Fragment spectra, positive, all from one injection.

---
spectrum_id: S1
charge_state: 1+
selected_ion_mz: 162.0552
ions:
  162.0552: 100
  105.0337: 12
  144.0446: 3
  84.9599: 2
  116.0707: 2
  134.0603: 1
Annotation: Ion formula C9H8NO2+; adduct and structure open. Retention 1.2 min.
Peak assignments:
- 162.0552: C9H8NO2+ (precursor)
- 144.0446: C9H6NO+ loss of H2O
- 134.0603: C8H8NO+ loss of CO
- 105.0337: C7H5O+ loss of C2H3NO

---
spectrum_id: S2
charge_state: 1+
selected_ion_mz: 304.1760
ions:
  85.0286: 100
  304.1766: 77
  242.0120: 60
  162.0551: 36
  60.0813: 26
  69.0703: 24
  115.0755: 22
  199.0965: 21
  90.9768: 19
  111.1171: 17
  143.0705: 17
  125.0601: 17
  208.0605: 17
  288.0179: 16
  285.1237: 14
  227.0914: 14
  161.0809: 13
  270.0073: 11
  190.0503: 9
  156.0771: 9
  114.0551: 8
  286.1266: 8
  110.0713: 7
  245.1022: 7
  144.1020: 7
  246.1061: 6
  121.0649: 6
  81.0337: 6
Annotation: Lipid: CAR 7:1;O2 (C14H25NO6, [M+H]+). The places of the oxygens and of any double bond are not determined. Retention 1.3 min.
Peak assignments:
- 304.1766: C14H26NO6+ (precursor)
- 245.1022: C11H17O6+ loss of C3H9N
- 227.0914: C11H15O5+ loss of C3H11NO
- 199.0965: C10H15O4+
- 162.0551: C9H8NO2+
- 161.0809: C7H13O4+
- 144.1020: C7H14NO2+
- 143.0705: C7H11O3+
- 125.0601: C7H9O2+
- 121.0649: C8H9O+
- 115.0755: C6H11O2+
- 114.0551: C5H8NO2+
- 111.1171: C8H15+
- 85.0286: C4H5O2+
- 81.0337: C5H5O+
- 69.0703: C5H9+
- 60.0813: C3H10N+

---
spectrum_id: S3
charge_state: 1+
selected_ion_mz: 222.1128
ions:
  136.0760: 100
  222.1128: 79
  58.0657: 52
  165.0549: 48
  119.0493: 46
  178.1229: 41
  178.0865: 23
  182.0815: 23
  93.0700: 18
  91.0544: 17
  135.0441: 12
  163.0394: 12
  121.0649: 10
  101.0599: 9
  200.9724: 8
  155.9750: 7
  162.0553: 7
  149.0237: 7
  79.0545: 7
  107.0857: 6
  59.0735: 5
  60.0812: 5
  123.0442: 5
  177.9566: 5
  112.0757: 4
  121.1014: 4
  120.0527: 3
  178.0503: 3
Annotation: Ion formula C12H16NO3+; adduct and structure open. Retention 1.3 min.
Peak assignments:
- 222.1128: C12H16NO3+ (precursor)
- 182.0815: C9H12NO3+ loss of C3H4
- 178.1229: C11H16NO+ loss of CO2
- 178.0865: C10H12NO2+ loss of C2H4O
- 165.0549: C9H9O3+ loss of C3H7N
- 163.0394: C9H7O3+ loss of C3H9N
- 162.0553: C9H8NO2+ loss of C3H8O
- 149.0237: C8H5O3+ loss of C4H11N
- 136.0760: C8H10NO+ loss of C4H6O2
- 135.0441: C8H7O2+ loss of C4H9NO
- 123.0442: C7H7O2+ loss of C5H9NO
- 121.0649: C8H9O+
- 119.0493: C8H7O+
- 107.0857: C8H11+
- 101.0599: C5H9O2+
- 93.0700: C7H9+
- 91.0544: C7H7+
- 79.0545: C6H7+
- 60.0812: C3H10N+
- 58.0657: C3H8N+
Possible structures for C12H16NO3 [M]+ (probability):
- C[N+](C)(C)CC(=O)c1ccc(C(=O)O)cc1 (in silico): 13%
- not listed: 87%

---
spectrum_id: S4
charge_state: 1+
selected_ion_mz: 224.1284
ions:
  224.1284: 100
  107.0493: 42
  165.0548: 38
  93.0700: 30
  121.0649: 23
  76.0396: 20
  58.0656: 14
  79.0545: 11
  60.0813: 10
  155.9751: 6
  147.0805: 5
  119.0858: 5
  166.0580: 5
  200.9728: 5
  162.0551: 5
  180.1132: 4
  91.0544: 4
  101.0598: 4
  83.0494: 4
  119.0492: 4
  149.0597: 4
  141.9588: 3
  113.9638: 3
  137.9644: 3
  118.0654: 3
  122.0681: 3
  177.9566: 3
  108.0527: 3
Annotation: Ion formula C12H18NO3+; adduct and structure open. Retention 1.5 min.
Peak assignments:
- 224.1284: C12H18NO3+ (precursor)
- 165.0548: C9H9O3+ loss of C3H9N
- 162.0551: C9H8NO2+ loss of C3H10O
- 149.0597: C9H9O2+ loss of C3H9NO
- 147.0805: C10H11O+ loss of C2H7NO2
- 121.0649: C8H9O+
- 119.0858: C9H11+
- 119.0492: C8H7O+
- 118.0654: C8H8N+
- 107.0493: C7H7O+
- 101.0598: C5H9O2+
- 93.0700: C7H9+
- 91.0544: C7H7+
- 83.0494: C5H7O+
- 79.0545: C6H7+
- 76.0396: C2H6NO2+
- 60.0813: C3H10N+
- 58.0656: C3H8N+

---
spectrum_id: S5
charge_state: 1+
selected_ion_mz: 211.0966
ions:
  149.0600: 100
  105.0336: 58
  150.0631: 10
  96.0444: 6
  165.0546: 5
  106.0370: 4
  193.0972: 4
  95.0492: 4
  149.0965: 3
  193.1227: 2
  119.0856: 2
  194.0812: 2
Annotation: C11H15O4+; most likely C11H14O4 as [M+H]+. No structure assigned. Class: Benzene and substituted derivatives. Retention 1.5 min.
Peak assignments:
- 165.0546: C9H9O3+ loss of C2H6O
- 149.0600: C9H9O2+ loss of C2H6O2
- 105.0336: C7H5O+
Possible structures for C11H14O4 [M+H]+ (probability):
- 2-(2-Hydroxyethoxy)ethyl benzoate, O=C(OCCOCCO)c1ccccc1: 56%
- not listed: 44%

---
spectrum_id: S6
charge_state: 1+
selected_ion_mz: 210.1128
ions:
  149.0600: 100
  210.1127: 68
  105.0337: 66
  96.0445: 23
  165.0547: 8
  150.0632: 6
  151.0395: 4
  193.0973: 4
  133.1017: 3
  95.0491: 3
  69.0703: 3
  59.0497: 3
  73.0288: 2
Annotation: Ion formula C11H16NO3+; adduct and structure open. Retention 1.5 min.
Peak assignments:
- 210.1127: C11H16NO3+ (precursor)
- 165.0547: C9H9O3+ loss of C2H7N
- 149.0600: C9H9O2+ loss of C2H7NO
- 105.0337: C7H5O+
- 96.0445: C5H6NO+
Possible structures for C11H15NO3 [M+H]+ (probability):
- N,N-bis(2-hydroxyethyl)benzamide, O=C(c1ccccc1)N(CCO)CCO: 11%
- not listed: 89%

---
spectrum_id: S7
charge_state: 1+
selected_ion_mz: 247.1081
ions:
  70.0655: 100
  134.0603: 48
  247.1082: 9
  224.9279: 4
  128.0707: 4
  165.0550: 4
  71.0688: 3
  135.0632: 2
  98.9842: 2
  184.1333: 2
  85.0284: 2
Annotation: Ion formula C13H15N2O3+; adduct and structure open. Retention 1.6 min.
Peak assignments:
- 247.1082: C13H15N2O3+ (precursor)
- 134.0603: C8H8NO+
- 70.0655: C4H8N+

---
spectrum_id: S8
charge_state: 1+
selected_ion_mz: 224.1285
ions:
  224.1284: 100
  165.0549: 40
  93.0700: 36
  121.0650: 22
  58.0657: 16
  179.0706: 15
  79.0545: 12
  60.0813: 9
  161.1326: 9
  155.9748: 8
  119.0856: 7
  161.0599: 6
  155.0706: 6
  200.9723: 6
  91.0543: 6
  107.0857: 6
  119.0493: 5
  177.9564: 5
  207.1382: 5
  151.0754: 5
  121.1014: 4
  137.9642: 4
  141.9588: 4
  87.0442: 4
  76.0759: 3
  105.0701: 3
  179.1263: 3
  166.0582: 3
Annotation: Ion formula C12H18NO3+; adduct and structure open. Retention 1.6 min.
Peak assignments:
- 224.1284: C12H18NO3+ (precursor)
- 179.0706: C10H11O3+ loss of C2H7N
- 165.0549: C9H9O3+ loss of C3H9N
- 161.0599: C10H9O2+ loss of C2H9NO
- 155.0706: C8H11O3+ loss of C4H7N
- 151.0754: C9H11O2+ loss of C3H7NO
- 121.0650: C8H9O+
- 119.0856: C9H11+
- 119.0493: C8H7O+
- 107.0857: C8H11+
- 105.0701: C8H9+
- 93.0700: C7H9+
- 91.0543: C7H7+
- 87.0442: C4H7O2+
- 79.0545: C6H7+
- 76.0759: C3H10NO+
- 60.0813: C3H10N+
- 58.0657: C3H8N+

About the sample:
Sample origin: Mus musculus
Instrument: Q Exactive
Study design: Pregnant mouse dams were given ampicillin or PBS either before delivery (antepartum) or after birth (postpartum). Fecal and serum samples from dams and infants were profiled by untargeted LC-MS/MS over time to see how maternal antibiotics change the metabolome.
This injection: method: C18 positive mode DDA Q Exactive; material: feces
Study: Maternal Infant Mouse Antibiotics
Keywords: antibiotics, milk
